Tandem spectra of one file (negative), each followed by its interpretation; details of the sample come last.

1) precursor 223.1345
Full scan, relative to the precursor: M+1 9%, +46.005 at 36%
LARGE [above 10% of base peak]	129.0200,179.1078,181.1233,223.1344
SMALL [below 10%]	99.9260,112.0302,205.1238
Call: Ion formula C13H19O3-; adduct and structure open. (p = 1.00). RT = 177 s Energy setting: 28.
Annotated peaks: 179.1078 = C11H15O2-; 181.1233 = C11H17O2-; 205.1238 = C13H17O2-; 223.1344 = C13H19O3- precursor

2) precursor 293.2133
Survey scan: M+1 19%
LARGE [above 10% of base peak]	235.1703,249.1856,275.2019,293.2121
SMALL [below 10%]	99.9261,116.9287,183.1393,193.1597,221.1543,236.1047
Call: Ion C18H29O3-, likely [M-H]- of C18H30O3; structure open. (p = 0.97). RT = 181 s Energy setting: 28.
Annotated peaks: 183.1393 = C11H19O2-; 193.1597 = C13H21O-; 221.1543 = C14H21O2-; 235.1703 = C15H23O2-; 249.1856 = C16H25O2-; 275.2019 = C18H27O2-; 293.2121 = C18H29O3- precursor

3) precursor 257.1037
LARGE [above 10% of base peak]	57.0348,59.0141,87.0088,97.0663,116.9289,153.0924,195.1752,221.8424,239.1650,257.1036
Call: Ion formula C12H17O6-; adduct and structure open. (p = 0.99). RT = 183 s Energy setting: 28.
Annotated peaks: 57.0348 = C3H5O-; 59.0141 = C2H3O2-; 87.0088 = C3H3O3-; 97.0663 = C6H9O-; 153.0924 = C9H13O2-; 257.1036 = C12H17O6- precursor

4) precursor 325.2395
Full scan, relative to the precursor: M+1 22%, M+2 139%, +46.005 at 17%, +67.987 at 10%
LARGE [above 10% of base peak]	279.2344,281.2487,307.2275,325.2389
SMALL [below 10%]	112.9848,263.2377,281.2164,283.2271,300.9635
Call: Ion formula C19H33O4-; adduct and structure open. (p = 0.99). RT = 184 s Energy setting: 28.
Annotated peaks: 263.2377 = C18H31O-; 279.2344 = C18H31O2-; 281.2487 = C18H33O2-; 283.2271 = C17H31O3-; 307.2275 = C19H31O3-; 325.2389 = C19H33O4- precursor

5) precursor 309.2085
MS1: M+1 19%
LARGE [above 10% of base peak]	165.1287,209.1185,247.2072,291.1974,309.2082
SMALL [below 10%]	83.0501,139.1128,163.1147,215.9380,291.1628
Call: Ion formula C18H29O4-; adduct and structure open. Likely class: Fatty Acyls. (p = 1.00). RT = 186 s Energy setting: 28.
Annotated peaks: 83.0501 = C5H7O-; 139.1128 = C9H15O-; 165.1287 = C11H17O-; 209.1185 = C12H17O3-; 247.2072 = C17H27O-; 291.1974 = C18H27O3-; 309.2082 = C18H29O4- precursor

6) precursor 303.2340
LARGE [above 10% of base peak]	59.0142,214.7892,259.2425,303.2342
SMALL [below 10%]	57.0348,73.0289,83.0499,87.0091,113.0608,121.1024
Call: Ion formula C20H31O2-; adduct and structure open. (p = 0.93). RT = 189 s Energy setting: 28.
Annotated peaks: 57.0348 = C3H5O-; 59.0142 = C2H3O2-; 73.0289 = C3H5O2-; 83.0499 = C5H7O-; 113.0608 = C6H9O2-; 121.1024 = C9H13-; 259.2425 = C19H31-; 303.2342 = C20H31O2- precursor

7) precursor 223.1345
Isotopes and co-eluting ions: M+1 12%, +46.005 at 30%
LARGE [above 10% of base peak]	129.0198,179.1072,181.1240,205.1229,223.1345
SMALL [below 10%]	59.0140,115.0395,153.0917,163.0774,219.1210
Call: Ion formula C13H19O3-; adduct and structure open. (p = 1.00). RT = 191 s Energy setting: 28.
Annotated peaks: 59.0140 = C2H3O2-; 115.0395 = C5H7O3-; 153.0917 = C9H13O2-; 163.0774 = C10H11O2-; 179.1072 = C11H15O2-; 181.1240 = C11H17O2-; 205.1229 = C13H17O2-; 223.1345 = C13H19O3- precursor

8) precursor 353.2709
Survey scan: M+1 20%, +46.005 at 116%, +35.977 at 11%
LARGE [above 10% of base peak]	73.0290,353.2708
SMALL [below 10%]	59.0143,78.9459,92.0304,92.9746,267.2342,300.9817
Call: Ion formula C21H37O4-; adduct and structure open. (p = 0.91). RT = 192 s Energy setting: 28.
Annotated peaks: 59.0143 = C2H3O2-; 73.0290 = C3H5O2-; 267.2342 = C17H31O2-; 353.2708 = C21H37O4- precursor

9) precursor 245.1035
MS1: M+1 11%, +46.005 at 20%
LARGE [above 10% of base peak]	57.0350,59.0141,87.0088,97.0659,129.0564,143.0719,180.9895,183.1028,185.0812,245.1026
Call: Ion formula C11H17O6-; adduct and structure open. (p = 1.00). RT = 193 s Energy setting: 28.
Annotated peaks: 57.0350 = C3H5O-; 59.0141 = C2H3O2-; 87.0088 = C3H3O3-; 97.0659 = C6H9O-; 129.0564 = C6H9O3-; 143.0719 = C7H11O3-; 183.1028 = C10H15O3-; 245.1026 = C11H17O6- precursor

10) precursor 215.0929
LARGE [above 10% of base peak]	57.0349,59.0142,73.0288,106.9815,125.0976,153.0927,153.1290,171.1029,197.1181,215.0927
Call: Ion formula C10H15O5-; adduct and structure open. (p = 1.00). RT = 193 s Energy setting: 28.
Annotated peaks: 57.0349 = C3H5O-; 59.0142 = C2H3O2-; 73.0288 = C3H5O2-; 125.0976 = C8H13O-; 153.0927 = C9H13O2-; 171.1029 = C9H15O3-; 215.0927 = C10H15O5- precursor

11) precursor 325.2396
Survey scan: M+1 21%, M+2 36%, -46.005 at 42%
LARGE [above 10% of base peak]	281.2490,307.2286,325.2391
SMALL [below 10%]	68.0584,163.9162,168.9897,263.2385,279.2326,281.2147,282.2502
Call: Ion formula C19H33O4-; adduct and structure open. (p = 0.99). RT = 193 s Energy setting: 28.
Annotated peaks: 263.2385 = C18H31O-; 279.2326 = C18H31O2-; 281.2490 = C18H33O2-; 307.2286 = C19H31O3-; 325.2391 = C19H33O4- precursor

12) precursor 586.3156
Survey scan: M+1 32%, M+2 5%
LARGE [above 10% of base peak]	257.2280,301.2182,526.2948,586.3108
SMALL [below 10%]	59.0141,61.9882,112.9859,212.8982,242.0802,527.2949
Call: [M+HCOO]- of LPC 20:5, C28H48NO7P (rule-based lipid annotation). Double-bond position and branching are not determined. RT = 194 s Energy setting: 28.
Annotated peaks: 59.0141 = C2H3O2-; 242.0802 = C7H17NO6P-; 257.2280 = C19H29-; 301.2182 = C20H29O2-; 526.2948 = C27H45NO7P-; 586.3108 = C29H49NO9P- precursor

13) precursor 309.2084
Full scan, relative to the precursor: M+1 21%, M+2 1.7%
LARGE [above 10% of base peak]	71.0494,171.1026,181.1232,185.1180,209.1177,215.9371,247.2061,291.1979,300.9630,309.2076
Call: Ion formula C18H29O4-; adduct and structure open. (p = 1.00). RT = 195 s Energy setting: 28.
Annotated peaks: 71.0494 = C4H7O-; 171.1026 = C9H15O3-; 181.1232 = C11H17O2-; 185.1180 = C10H17O3-; 209.1177 = C12H17O3-; 247.2061 = C17H27O-; 291.1979 = C18H27O3-; 309.2076 = C18H29O4- precursor

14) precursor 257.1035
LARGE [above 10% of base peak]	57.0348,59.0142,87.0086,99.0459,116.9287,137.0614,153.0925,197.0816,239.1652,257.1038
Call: Ion formula C12H17O6-; adduct and structure open. (p = 0.99). RT = 197 s Energy setting: 28.
Annotated peaks: 57.0348 = C3H5O-; 59.0142 = C2H3O2-; 87.0086 = C3H3O3-; 99.0459 = C5H7O2-; 137.0614 = C8H9O2-; 153.0925 = C9H13O2-; 197.0816 = C10H13O4-; 257.1038 = C12H17O6- precursor

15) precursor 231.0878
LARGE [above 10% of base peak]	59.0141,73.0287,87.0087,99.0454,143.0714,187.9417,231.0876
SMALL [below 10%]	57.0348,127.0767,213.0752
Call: Ion formula C10H15O6-; adduct and structure open. (p = 0.99). RT = 198 s Energy setting: 28.
Annotated peaks: 57.0348 = C3H5O-; 59.0141 = C2H3O2-; 73.0287 = C3H5O2-; 87.0087 = C3H3O3-; 99.0454 = C5H7O2-; 127.0767 = C7H11O2-; 143.0714 = C7H11O3-; 231.0876 = C10H15O6- precursor

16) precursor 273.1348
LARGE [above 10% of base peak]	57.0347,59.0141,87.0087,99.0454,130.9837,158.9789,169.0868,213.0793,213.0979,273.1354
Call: Ion formula C13H21O6-; adduct and structure open. (p = 1.00). RT = 199 s Energy setting: 28.
Annotated peaks: 57.0347 = C3H5O-; 59.0141 = C2H3O2-; 87.0087 = C3H3O3-; 99.0454 = C5H7O2-; 169.0868 = C9H13O3-; 273.1354 = C13H21O6- precursor

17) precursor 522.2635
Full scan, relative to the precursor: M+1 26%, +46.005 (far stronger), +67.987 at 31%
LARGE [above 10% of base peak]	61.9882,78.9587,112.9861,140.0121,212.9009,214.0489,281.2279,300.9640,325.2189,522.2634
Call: Ion formula C27H41NO7P-; adduct and structure open. (p = 0.97). RT = 199 s Energy setting: 28.
Annotated peaks: 78.9587 = O3P-; 140.0121 = C2H7NO4P-; 214.0489 = C5H13NO6P-; 281.2279 = C21H29-; 325.2189 = C22H29O2-; 522.2634 = C27H41NO7P- precursor

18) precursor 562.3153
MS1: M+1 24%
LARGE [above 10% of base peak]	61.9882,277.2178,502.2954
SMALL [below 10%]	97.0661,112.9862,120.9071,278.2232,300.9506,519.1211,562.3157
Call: LPC 18:3, C26H48NO7P, [M+HCOO]-; lysophosphatidylcholine by its class-specific fragments. RT = 199 s Energy setting: 28.
Annotated peaks: 277.2178 = C18H29O2-; 502.2954 = C25H45NO7P-; 562.3157 = C27H49NO9P- precursor

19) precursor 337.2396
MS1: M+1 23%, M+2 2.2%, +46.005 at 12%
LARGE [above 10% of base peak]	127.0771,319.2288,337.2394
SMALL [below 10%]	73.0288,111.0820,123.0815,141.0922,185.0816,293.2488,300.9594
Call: Level 3: C20H34O4 | [M-H]- | FA 20:3;O2 or isomer. Only the carbons, unsaturation and extra oxygens of the chain are known. RT = 200 s Energy setting: 28.
Annotated peaks: 73.0288 = C3H5O2-; 111.0820 = C7H11O-; 123.0815 = C8H11O-; 127.0771 = C7H11O2-; 141.0922 = C8H13O2-; 185.0816 = C9H13O4-; 319.2288 = C20H31O3-; 337.2394 = C20H33O4- precursor

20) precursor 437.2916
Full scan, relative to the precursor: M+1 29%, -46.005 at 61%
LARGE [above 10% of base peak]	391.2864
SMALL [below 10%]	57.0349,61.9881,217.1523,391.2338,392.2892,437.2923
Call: Ion formula C25H41O6-; adduct and structure open. Likely class: Steroids and steroid derivatives. (p = 1.00). RT = 200 s Energy setting: 28.
Annotated peaks: 57.0349 = C3H5O-; 391.2864 = C24H39O4-; 437.2923 = C25H41O6- precursor

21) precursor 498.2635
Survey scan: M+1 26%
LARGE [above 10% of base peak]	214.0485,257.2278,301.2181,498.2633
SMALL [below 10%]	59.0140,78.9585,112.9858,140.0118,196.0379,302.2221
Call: Level 3: LPE 20:5 | C25H42NO7P | [M-H]-. RT = 201 s Energy setting: 28.
Annotated peaks: 59.0140 = C2H3O2-; 78.9585 = O3P-; 140.0118 = C2H7NO4P-; 214.0485 = C5H13NO6P-; 257.2278 = C19H29-; 301.2181 = C20H29O2-; 498.2633 = C25H41NO7P- precursor

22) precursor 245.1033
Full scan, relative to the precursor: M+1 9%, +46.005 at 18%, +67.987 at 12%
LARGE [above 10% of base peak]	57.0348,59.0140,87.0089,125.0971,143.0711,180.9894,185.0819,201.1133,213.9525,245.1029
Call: Ion formula C11H17O6-; adduct and structure open. (p = 1.00). RT = 202 s Energy setting: 28.
Annotated peaks: 57.0348 = C3H5O-; 59.0140 = C2H3O2-; 87.0089 = C3H3O3-; 125.0971 = C8H13O-; 143.0711 = C7H11O3-; 185.0819 = C9H13O4-; 201.1133 = C10H17O4-; 245.1029 = C11H17O6- precursor

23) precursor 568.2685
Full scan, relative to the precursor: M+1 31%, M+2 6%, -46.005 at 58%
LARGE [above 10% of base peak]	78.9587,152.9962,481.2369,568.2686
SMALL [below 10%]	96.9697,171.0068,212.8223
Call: Ion formula C28H43NO9P-; adduct and structure open. (p = 1.00). RT = 202 s Energy setting: 28.
Annotated peaks: 78.9587 = O3P-; 152.9962 = C3H6O5P-; 171.0068 = C3H8O6P-; 481.2369 = C25H38O7P-; 568.2686 = C28H43NO9P- precursor

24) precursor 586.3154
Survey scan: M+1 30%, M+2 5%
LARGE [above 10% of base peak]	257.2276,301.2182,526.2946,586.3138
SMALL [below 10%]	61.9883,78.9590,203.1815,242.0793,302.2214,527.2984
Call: Lipid: LPC 20:5 (C28H48NO7P, [M+HCOO]-). RT = 202 s Energy setting: 28.
Annotated peaks: 78.9590 = O3P-; 242.0793 = C7H17NO6P-; 257.2276 = C19H29-; 301.2182 = C20H29O2-; 526.2946 = C27H45NO7P-; 586.3138 = C29H49NO9P- precursor

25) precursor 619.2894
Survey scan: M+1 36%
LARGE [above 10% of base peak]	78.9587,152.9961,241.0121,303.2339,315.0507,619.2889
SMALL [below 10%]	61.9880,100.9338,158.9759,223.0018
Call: [M-H]- of LPI 20:4, C29H49O12P (rule-based lipid annotation). RT = 203 s Energy setting: 28.
Annotated peaks: 78.9587 = O3P-; 152.9961 = C3H6O5P-; 223.0018 = C6H8O7P-; 241.0121 = C6H10O8P-; 303.2339 = C20H31O2-; 315.0507 = C16H11O7-; 619.2889 = C29H48O12P- precursor

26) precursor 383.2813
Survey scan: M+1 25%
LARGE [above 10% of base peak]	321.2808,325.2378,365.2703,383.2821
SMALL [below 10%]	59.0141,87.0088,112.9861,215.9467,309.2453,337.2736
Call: Ion formula C22H39O5-; adduct and structure open. (p = 0.96). RT = 203 s Energy setting: 28.
Annotated peaks: 59.0141 = C2H3O2-; 87.0088 = C3H3O3-; 309.2453 = C19H33O3-; 321.2808 = C21H37O2-; 325.2378 = C19H33O4-; 365.2703 = C22H37O4-; 383.2821 = C22H39O5- precursor

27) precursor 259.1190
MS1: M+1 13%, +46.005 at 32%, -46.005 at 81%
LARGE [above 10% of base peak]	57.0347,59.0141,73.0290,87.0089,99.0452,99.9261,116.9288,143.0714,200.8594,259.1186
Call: Ion formula C12H19O6-; adduct and structure open. (p = 0.96). RT = 204 s Energy setting: 28.
Annotated peaks: 57.0347 = C3H5O-; 59.0141 = C2H3O2-; 73.0290 = C3H5O2-; 87.0089 = C3H3O3-; 99.0452 = C5H7O2-; 143.0714 = C7H11O3-; 259.1186 = C12H19O6- precursor

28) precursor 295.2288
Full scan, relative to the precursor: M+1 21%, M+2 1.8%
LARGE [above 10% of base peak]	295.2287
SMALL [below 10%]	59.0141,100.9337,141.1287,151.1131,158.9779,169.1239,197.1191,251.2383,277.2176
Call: Ion formula C18H31O3-; adduct and structure open. (p = 1.00). RT = 205 s Energy setting: 28.
Annotated peaks: 59.0141 = C2H3O2-; 141.1287 = C9H17O-; 151.1131 = C10H15O-; 169.1239 = C10H17O2-; 197.1191 = C11H17O3-; 251.2383 = C17H31O-; 277.2176 = C18H29O2-; 295.2287 = C18H31O3- precursor

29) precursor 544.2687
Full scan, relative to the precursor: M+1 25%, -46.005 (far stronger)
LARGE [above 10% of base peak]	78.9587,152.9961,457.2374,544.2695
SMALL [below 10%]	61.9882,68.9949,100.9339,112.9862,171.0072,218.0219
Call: Ion formula C26H43NO9P-; adduct and structure open. Likely class: Glycerophospholipids. (p = 1.00). RT = 205 s Energy setting: 28.
Annotated peaks: 78.9587 = O3P-; 152.9961 = C3H6O5P-; 457.2374 = C23H38O7P-; 544.2695 = C26H43NO9P- precursor

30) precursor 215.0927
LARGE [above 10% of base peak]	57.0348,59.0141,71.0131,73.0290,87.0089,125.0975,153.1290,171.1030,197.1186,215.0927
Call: Ion formula C10H15O5-; adduct and structure open. (p = 1.00). RT = 207 s Energy setting: 28.
Annotated peaks: 57.0348 = C3H5O-; 59.0141 = C2H3O2-; 71.0131 = C3H3O2-; 73.0290 = C3H5O2-; 87.0089 = C3H3O3-; 125.0975 = C8H13O-; 171.1030 = C9H15O3-; 215.0927 = C10H15O5- precursor

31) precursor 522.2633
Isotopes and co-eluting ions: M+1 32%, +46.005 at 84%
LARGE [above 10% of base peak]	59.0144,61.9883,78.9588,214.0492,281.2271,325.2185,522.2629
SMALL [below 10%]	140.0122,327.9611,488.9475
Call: Ion formula C27H41NO7P-; adduct and structure open. Likely class: Glycerophospholipids. (p = 0.97). RT = 207 s Energy setting: 28.
Annotated peaks: 59.0144 = C2H3O2-; 78.9588 = O3P-; 140.0122 = C2H7NO4P-; 214.0492 = C5H13NO6P-; 281.2271 = C21H29-; 325.2185 = C22H29O2-; 522.2629 = C27H41NO7P- precursor

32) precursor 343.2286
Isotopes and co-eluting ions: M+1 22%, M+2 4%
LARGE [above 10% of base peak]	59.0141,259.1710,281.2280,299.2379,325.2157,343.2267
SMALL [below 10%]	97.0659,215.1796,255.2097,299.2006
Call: Ion C22H31O3-, likely [M-H]- of C22H32O3; structure open. (p = 0.97). RT = 207 s Energy setting: 28.
Possible structures for C22H32O3 [M-H]- (probability): CCC=CCC=CCC=CCC1CCC(O)C1C=CC1CCC(=O)O1, p=24%; CC(C=CC1=C(C)CCCC1(C)C)=CC=CC(C)=CC(O)CC(=O)O, p=6%; other, p=70%
Annotated peaks: 59.0141 = C2H3O2-; 97.0659 = C6H9O-; 259.1710 = C17H23O2-; 281.2280 = C21H29-; 299.2379 = C21H31O-; 343.2267 = C22H31O3- precursor

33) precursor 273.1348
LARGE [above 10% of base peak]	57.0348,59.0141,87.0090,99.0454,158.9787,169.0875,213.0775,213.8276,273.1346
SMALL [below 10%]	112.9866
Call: Ion formula C13H21O6-; adduct and structure open. (p = 1.00). RT = 208 s Energy setting: 28.
Annotated peaks: 57.0348 = C3H5O-; 59.0141 = C2H3O2-; 87.0090 = C3H3O3-; 99.0454 = C5H7O2-; 169.0875 = C9H13O3-; 213.0775 = C10H13O5-; 273.1346 = C13H21O6- precursor

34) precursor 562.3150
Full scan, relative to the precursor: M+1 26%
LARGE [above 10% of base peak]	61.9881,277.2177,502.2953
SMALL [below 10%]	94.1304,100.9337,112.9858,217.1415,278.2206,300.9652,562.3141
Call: [M+HCOO]- of LPC 18:3, C26H48NO7P (rule-based lipid annotation). RT = 209 s Energy setting: 28.
Annotated peaks: 277.2177 = C18H29O2-; 502.2953 = C25H45NO7P-; 562.3141 = C27H49NO9P- precursor

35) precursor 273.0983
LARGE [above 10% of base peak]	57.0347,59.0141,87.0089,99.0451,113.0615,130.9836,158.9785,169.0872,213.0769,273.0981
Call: Ion formula C12H17O7-; adduct and structure open. (p = 0.99). RT = 209 s Energy setting: 28.
Annotated peaks: 57.0347 = C3H5O-; 59.0141 = C2H3O2-; 87.0089 = C3H3O3-; 99.0451 = C5H7O2-; 113.0615 = C6H9O2-; 169.0872 = C9H13O3-; 213.0769 = C10H13O5-; 273.0981 = C12H17O7- precursor

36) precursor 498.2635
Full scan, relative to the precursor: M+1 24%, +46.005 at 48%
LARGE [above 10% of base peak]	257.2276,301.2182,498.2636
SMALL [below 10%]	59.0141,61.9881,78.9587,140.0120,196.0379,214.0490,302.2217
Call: lysophosphatidylethanolamine; LPE 20:5; C25H42NO7P; [M-H]-. The chain is known only by its carbons and double bonds. RT = 209 s Energy setting: 28.
Annotated peaks: 59.0141 = C2H3O2-; 78.9587 = O3P-; 214.0490 = C5H13NO6P-; 257.2276 = C19H29-; 301.2182 = C20H29O2-; 498.2636 = C25H41NO7P- precursor

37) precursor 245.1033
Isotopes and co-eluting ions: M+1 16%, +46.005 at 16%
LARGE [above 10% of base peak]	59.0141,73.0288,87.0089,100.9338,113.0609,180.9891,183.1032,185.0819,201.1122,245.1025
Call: Ion formula C11H17O6-; adduct and structure open. (p = 1.00). RT = 210 s Energy setting: 28.
Annotated peaks: 59.0141 = C2H3O2-; 73.0288 = C3H5O2-; 87.0089 = C3H3O3-; 113.0609 = C6H9O2-; 183.1032 = C10H15O3-; 185.0819 = C9H13O4-; 245.1025 = C11H17O6- precursor

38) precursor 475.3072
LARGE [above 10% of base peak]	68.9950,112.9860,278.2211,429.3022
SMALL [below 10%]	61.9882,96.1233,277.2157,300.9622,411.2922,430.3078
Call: Ion formula C28H43O6-; adduct and structure open. (p = 0.93). RT = 212 s Energy setting: 28.
Annotated peaks: 411.2922 = C27H39O3-; 429.3022 = C27H41O4-

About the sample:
Organism or sample type: Mus musculus
Acquired on: Thermo Q Exactive HF hybrid Orbitrap
Sample: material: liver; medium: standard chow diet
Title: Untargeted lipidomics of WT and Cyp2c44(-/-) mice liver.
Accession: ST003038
